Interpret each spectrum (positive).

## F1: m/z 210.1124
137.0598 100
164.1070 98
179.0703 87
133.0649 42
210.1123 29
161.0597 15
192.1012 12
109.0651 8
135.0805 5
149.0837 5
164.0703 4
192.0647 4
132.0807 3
Peaks explained: 179.0703 C10H11O3+, 164.1070 C10H14NO+, 137.0598 C8H9O2+, 133.0649 C9H9O+. Ion C11H16NO3+, likely [M+H]+ of C11H15NO3; structure open. Estimated probability 0.99. Observed at 2.1 min.
Chance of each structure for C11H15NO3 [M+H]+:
  N,O-Dimethyltyrosine, CNC(Cc1ccc(OC)cc1)C(=O)O: 0.26
  something else: 0.74

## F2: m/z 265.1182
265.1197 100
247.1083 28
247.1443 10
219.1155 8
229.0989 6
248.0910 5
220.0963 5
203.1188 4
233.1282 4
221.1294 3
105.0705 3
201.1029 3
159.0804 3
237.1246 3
Assigned ions: 247.1083 C13H15N2O3+, 203.1188 C12H15N2O+. Composition C13H17N2O4+; not identified further. Estimated probability 0.99. Observed at 2.0 min.

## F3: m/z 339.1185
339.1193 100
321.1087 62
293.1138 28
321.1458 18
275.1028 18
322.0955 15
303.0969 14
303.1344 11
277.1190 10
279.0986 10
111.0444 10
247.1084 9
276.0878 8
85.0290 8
Ion C15H19N2O7+, likely [M+H]+ of C15H18N2O7; structure open. Estimated probability 0.84. Observed at 0.9 min.

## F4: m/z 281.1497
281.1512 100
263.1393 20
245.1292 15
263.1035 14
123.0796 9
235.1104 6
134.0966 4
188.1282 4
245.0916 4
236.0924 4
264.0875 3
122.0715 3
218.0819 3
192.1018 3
Fragments: 263.1393 C14H19N2O3+, 245.1292 C14H17N2O2+, 134.0966 C9H12N+. Composition C14H21N2O4+; not identified further. Estimated probability 0.95. Observed at 1.4 min.

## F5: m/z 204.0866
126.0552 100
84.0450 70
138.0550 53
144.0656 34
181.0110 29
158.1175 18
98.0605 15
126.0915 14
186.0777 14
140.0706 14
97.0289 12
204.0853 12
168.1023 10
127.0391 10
Composition C8H14NO5+; not identified further. Estimated probability 1.00. Observed at 1.0 min.

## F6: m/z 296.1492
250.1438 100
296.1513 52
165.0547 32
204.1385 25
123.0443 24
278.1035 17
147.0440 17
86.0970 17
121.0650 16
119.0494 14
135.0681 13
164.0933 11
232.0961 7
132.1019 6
Fragments: 250.1438 C14H20NO3+, 204.1385 C13H18NO+, 165.0547 C9H9O3+, 147.0440 C9H7O2+, 123.0443 C7H7O2+, 86.0970 C5H12N+. Ion C15H22NO5+, likely [M+H]+ of C15H21NO5; structure open. Class: Carboxylic acids and derivatives. Estimated probability 1.00. Observed at 2.2 min.
Chance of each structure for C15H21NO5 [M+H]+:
  CC(C)CC(NC(Cc1ccc(O)cc1)C(=O)O)C(=O)O: 0.11
  something else: 0.89

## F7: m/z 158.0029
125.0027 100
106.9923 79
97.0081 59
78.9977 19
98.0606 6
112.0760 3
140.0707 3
Not annotated. Observed at 1.0 min.

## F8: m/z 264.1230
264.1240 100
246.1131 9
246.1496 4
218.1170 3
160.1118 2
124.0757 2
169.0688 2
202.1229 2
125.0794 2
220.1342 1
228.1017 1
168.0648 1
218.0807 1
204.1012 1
Composition C14H18NO4+; not identified further. Estimated probability 1.00. Observed at 0.8 min.

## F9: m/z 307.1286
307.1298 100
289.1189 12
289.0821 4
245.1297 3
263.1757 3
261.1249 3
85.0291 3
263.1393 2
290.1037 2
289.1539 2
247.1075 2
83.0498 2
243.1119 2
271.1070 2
Assigned ions: 290.1037 C15H16NO5+, 289.1189 C15H17N2O4+, 263.1393 C14H19N2O3+, 261.1249 C14H17N2O3+, 245.1297 C14H17N2O2+, 85.0291 C4H5O2+. Composition C15H19N2O5+; not identified further. Estimated probability 1.00. Observed at 1.0 min.

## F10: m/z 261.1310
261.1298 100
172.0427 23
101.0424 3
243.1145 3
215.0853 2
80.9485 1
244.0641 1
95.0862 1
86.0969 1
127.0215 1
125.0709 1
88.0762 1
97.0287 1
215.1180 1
Not annotated. Observed at 0.7 min.

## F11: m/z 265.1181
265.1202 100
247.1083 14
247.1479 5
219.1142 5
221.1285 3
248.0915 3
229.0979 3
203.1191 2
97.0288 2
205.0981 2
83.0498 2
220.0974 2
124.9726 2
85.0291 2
Composition C13H17N2O4+; not identified further. Estimated probability 1.00. Observed at 0.9 min.

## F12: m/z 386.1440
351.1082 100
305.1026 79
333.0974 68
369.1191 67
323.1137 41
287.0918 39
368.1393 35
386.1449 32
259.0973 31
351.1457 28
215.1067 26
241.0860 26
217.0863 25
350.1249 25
Fragment formulas: 351.1082 C17H19O8+, 305.1026 C16H17O6+. Composition C17H24NO9+; not identified further. Estimated probability 1.00. Observed at 2.2 min.

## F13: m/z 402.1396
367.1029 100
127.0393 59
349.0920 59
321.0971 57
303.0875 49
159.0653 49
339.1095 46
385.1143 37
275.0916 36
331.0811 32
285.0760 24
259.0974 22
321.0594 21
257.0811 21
Ion C17H24NO10+, likely [M+NH4]+ of C17H20O10; structure open. Estimated probability 0.96. Observed at 1.1 min.

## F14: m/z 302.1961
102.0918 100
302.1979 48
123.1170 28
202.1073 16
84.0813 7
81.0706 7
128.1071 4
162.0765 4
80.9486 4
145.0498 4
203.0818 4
Main product ions: 202.1073 C9H16NO4+, 123.1170 C9H15+, 102.0918 C5H12NO+, 84.0813 C5H10N+. Ion C15H28NO5+, likely [M+H]+ of C15H27NO5; structure open. Estimated probability 0.96. Observed at 0.7 min.
Chance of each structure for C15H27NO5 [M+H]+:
  CC1(C)CC(O)CC(C)(C)N1CCOC(=O)CCC(=O)O: 0.30
  CC1(C)CC(OC(=O)CCC(=O)O)CC(C)(C)N1CCO: 0.30
  something else: 0.40

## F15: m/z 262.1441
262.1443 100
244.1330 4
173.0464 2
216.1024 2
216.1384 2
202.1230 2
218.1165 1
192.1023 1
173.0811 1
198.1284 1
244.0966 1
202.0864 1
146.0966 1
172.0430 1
Composition C15H20NO3+; not identified further. Estimated probability 1.00. Observed at 0.7 min.

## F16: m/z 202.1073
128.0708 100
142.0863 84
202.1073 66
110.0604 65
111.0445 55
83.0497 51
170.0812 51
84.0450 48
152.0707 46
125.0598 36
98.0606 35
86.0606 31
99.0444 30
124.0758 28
Composition C9H16NO4+; not identified further. Estimated probability 1.00. Observed at 1.0 min.

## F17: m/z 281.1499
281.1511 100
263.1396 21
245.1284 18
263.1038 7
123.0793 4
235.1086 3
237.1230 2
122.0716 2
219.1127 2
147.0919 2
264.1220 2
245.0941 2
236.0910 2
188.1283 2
Composition C14H21N2O4+; not identified further. Estimated probability 0.95. Observed at 0.8 min.

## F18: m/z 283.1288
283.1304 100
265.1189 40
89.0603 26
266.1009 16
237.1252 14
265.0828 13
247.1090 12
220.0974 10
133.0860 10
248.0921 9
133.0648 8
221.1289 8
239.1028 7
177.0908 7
Fragments: 265.1189 C13H17N2O4+, 247.1090 C13H15N2O3+, 89.0603 C4H9O2+. Composition C13H19N2O5+; not identified further. Estimated probability 0.98. Observed at 1.4 min.

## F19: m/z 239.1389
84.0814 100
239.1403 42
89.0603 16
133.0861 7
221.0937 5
Best ion formula, uncertain: C12H19N2O3+. Estimated probability 0.71. Observed at 1.0 min.

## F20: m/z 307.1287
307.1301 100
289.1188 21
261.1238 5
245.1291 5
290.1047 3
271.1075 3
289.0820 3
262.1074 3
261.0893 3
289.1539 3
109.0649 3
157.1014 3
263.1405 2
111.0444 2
Peaks explained: 289.1188 C15H17N2O4+, 262.1074 C14H16NO4+, 261.1238 C14H17N2O3+, 245.1291 C14H17N2O2+, 157.1014 C12H13+, 109.0649 C7H9O+. Composition C15H19N2O5+; not identified further. Estimated probability 1.00. Observed at 1.4 min.

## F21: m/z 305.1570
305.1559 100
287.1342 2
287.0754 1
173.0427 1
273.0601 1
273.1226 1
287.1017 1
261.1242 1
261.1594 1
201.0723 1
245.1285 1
No annotation. Observed at 0.8 min.

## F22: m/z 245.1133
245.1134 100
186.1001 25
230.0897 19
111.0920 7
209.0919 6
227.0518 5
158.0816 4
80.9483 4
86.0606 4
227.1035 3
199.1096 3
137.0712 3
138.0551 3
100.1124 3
palythine, COC1C(=N)CC(O)(CO)CC1=NCC(=O)O; C10H16N2O5, [M+H]+. No standard was run. Class: Carboxylic acids and derivatives. Estimated probability 0.97. Observed at 0.6 min.
Chance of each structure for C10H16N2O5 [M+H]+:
  palythine, COC1C(=N)CC(O)(CO)CC1=NCC(=O)O: 0.97
  something else: 0.03

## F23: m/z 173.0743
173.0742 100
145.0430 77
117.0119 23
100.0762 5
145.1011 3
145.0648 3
Ion C7H13N2OS+, likely [M+H]+ of C7H12N2OS; structure open. Estimated probability 0.93. Observed at 2.1 min.

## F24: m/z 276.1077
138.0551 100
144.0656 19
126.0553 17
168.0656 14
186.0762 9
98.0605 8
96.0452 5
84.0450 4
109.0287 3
Composition C11H18NO7+; not identified further. Estimated probability 1.00. Observed at 1.3 min.

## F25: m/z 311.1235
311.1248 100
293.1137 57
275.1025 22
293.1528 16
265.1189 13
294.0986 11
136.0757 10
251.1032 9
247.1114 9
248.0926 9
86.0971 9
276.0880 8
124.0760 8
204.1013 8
Ion C14H19N2O6+, likely [M+H]+ of C14H18N2O6; structure open. Estimated probability 0.85. Observed at 1.3 min.

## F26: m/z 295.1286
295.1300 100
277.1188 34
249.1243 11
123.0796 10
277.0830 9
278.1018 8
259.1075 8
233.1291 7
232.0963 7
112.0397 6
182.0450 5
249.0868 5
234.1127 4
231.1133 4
Assigned ions: 277.1188 C14H17N2O4+, 249.1243 C13H17N2O3+. Composition C14H19N2O5+; not identified further. Estimated probability 0.95. Observed at 1.3 min.

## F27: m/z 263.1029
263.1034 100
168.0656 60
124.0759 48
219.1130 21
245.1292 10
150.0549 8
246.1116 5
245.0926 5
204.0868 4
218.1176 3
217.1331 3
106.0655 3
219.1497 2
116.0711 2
Composition C13H15N2O4+; not identified further. Estimated probability 0.94. Observed at 0.7 min.

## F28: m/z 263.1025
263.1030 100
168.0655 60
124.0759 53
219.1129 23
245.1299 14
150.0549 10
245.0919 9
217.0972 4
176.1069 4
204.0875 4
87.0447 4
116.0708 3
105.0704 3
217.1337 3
Composition C13H15N2O4+; not identified further. Estimated probability 0.94. Observed at 2.1 min.

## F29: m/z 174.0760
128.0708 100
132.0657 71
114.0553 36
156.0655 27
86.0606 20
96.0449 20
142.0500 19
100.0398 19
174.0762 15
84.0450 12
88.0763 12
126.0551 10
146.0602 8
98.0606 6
Assigned ions: 132.0657 C5H10NO3+, 128.0708 C6H10NO2+. Ion C7H12NO4+, likely [M+H]+ of C7H11NO4; structure open. Estimated probability 0.97. Observed at 1.0 min.

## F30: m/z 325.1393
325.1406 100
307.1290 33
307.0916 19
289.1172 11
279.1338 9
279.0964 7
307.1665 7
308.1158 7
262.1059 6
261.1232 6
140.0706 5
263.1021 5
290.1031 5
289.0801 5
Composition C15H21N2O6+; not identified further. Estimated probability 0.99. Observed at 1.2 min.

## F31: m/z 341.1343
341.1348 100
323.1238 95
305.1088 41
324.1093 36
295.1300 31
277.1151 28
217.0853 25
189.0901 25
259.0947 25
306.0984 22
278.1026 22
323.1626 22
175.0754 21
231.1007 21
Main product ions: 324.1093 C15H18NO7+, 323.1238 C15H19N2O6+. Composition C15H21N2O7+; not identified further. Estimated probability 0.95. Observed at 2.2 min.

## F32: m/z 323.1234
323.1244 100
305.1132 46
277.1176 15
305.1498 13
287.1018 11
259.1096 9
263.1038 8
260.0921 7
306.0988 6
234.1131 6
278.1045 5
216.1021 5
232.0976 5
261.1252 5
Composition C15H19N2O6+; not identified further. Estimated probability 0.99. Observed at 1.4 min.

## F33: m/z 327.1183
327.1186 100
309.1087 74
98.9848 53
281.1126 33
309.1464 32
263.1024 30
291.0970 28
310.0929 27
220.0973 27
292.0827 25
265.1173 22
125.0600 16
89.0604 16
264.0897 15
Main product ions: 310.0929 C14H16NO7+, 309.1087 C14H17N2O6+, 292.0827 C14H14NO6+, 220.0973 C12H14NO3+. Composition C14H19N2O7+; not identified further. Estimated probability 0.92. Observed at 0.9 min.

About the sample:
Source given for the study: environmental samples
MS platform: Q Exactive
Preparation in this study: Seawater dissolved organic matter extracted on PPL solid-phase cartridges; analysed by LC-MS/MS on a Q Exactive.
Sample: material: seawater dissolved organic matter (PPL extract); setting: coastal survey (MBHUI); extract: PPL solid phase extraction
Data set: Hawaii SMART and MBHUI coastal survey by LC-MS/MS
MassIVE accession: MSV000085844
